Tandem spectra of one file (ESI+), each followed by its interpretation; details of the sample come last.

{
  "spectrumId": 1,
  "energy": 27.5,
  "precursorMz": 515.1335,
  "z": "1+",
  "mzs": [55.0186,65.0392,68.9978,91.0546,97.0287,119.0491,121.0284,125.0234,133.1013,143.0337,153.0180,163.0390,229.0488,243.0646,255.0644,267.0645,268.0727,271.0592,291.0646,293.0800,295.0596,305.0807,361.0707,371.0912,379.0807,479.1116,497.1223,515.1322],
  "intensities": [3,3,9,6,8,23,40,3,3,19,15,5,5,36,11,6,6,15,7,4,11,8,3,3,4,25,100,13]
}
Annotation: Ion formula probably C29H23O9+.

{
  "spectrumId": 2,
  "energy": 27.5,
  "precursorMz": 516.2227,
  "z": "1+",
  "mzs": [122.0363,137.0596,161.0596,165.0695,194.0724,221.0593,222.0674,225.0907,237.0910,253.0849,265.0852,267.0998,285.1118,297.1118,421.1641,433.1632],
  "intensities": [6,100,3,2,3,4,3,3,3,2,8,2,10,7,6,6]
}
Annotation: Main product ions: 285.1118 C17H17O4+, 265.0852 C17H13O3+, 137.0596 C8H9O2+. Ion C27H34NO9+, likely [M+NH4]+ of C27H30O9; structure open.
Possible structures for C27H30O9 [M+NH4]+ (probability): COc1cc(C(CO)C(O)c2cc(OC)c3c(c2)C(CO)C(c2ccc(O)c(OC)c2)O3)ccc1O, p=0.45 | other, p=0.55

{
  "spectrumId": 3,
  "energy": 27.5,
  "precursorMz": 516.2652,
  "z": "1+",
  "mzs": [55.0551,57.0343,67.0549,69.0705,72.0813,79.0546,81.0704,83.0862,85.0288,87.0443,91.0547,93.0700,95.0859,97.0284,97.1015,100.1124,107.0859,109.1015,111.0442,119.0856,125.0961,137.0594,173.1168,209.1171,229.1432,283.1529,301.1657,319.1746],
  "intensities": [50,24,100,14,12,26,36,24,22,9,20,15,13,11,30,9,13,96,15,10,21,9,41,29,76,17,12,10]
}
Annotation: Assigned ions: 229.1432 C12H21O4+, 173.1168 C9H17O3+, 109.1015 C8H13+, 81.0704 C6H9+, 67.0549 C5H7+, 55.0551 C4H7+. Ion C21H42NO13+, likely [M+NH4]+ of C21H38O13; structure open.

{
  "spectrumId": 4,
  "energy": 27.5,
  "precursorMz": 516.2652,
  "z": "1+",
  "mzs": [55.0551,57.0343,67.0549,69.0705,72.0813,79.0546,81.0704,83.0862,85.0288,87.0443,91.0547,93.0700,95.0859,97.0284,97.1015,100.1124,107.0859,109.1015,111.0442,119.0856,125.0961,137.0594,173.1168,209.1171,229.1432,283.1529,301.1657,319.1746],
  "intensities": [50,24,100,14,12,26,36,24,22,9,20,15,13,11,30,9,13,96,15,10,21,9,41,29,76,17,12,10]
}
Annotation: Assigned ions: 109.1015 C8H13+, 67.0549 C5H7+. Ion C21H42NO13+, likely [M+NH4]+ of C21H38O13; structure open.

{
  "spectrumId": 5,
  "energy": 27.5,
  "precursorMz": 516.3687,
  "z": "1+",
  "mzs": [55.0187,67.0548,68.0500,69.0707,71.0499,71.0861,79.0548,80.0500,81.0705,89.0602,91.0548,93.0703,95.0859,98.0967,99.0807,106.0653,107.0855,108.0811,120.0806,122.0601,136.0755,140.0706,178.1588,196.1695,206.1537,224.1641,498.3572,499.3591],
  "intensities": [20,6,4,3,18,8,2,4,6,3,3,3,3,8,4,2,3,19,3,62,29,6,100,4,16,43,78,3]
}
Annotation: Peaks explained: 498.3572 C31H48NO4+, 178.1588 C12H20N+. Ion formula probably C31H50NO5+.

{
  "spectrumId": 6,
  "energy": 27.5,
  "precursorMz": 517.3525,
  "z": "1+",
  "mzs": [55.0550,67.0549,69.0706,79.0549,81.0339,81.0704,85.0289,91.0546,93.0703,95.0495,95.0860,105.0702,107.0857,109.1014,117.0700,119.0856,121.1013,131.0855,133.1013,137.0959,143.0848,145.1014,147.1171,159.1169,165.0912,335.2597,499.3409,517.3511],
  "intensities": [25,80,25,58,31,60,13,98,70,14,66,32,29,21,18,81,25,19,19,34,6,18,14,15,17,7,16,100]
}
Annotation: Peaks explained: 119.0856 C9H11+, 91.0546 C7H7+. The ion is C31H49O6+.

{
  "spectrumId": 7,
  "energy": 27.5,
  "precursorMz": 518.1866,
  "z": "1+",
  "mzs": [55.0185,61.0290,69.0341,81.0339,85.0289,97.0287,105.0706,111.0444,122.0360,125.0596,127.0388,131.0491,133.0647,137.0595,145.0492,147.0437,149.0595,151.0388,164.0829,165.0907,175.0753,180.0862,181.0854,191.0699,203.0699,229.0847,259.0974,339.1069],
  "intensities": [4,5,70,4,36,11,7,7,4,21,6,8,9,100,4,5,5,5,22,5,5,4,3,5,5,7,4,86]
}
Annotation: Fragments: 339.1069 C16H19O8+, 137.0595 C8H9O2+. Ion C22H32NO13+, likely [M+NH4]+ of C22H28O13; structure open.

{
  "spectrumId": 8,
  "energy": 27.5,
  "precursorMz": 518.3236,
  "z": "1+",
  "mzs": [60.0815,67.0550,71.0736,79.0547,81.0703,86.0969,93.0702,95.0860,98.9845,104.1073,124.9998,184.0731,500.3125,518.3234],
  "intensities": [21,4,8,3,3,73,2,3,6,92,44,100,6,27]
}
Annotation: Fragments: 184.0731 C5H15NO4P+, 104.1073 C5H14NO+, 86.0969 C5H12N+. Fragments are those of a lysophosphatidylcholine. Mass fits LPC 18:3, C26H48NO7P, as [M+H]+.

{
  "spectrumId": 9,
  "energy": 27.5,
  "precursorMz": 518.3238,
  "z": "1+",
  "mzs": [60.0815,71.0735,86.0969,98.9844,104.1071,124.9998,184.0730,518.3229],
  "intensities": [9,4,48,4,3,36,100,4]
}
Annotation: Assigned ions: 184.0730 C5H15NO4P+, 124.9998 C2H6O4P+, 98.9844 H4O4P+, 86.0969 C5H12N+, 60.0815 C3H10N+. [M+H]+ of LPC 18:3, C26H48NO7P (rule-based lipid annotation).

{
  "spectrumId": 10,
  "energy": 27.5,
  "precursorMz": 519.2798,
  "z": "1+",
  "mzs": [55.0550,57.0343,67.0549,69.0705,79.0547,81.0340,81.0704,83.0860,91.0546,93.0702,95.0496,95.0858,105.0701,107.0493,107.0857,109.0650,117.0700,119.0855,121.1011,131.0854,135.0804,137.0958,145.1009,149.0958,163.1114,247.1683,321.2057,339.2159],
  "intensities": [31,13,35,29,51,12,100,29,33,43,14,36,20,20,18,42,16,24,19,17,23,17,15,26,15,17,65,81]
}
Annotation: Ion C25H43O11+, likely [M+H]+ of C25H42O11; structure open.

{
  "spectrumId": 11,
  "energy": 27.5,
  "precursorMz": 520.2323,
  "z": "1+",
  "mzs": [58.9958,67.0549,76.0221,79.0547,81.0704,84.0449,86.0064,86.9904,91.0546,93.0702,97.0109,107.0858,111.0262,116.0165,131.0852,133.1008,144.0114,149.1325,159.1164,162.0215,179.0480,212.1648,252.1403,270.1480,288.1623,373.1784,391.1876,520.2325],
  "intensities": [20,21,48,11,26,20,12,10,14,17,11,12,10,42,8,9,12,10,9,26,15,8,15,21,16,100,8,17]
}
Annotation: Peaks explained: 373.1784 C17H29N2O5S+, 116.0165 C4H6NOS+, 76.0221 C2H6NS+. Ion C22H38N3O9S+, likely [M+H]+ of C22H37N3O9S; structure open. Class: Carboxylic acids and derivatives.

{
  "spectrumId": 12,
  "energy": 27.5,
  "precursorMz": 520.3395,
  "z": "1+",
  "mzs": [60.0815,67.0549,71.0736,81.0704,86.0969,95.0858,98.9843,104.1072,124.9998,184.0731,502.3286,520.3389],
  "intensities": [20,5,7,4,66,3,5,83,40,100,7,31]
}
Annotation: Main product ions: 502.3286 C26H49NO6P+, 184.0731 C5H15NO4P+, 124.9998 C2H6O4P+, 104.1072 C5H14NO+, 86.0969 C5H12N+, 60.0815 C3H10N+. Lipid: LPC 18:2 (C26H50NO7P, [M+H]+).

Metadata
Species named by the depositors: Cycas revoluta
MS platform: Q Exactive
Study: Reference metabolome of Cycas revoluta, several tissues, redundant spectra removed
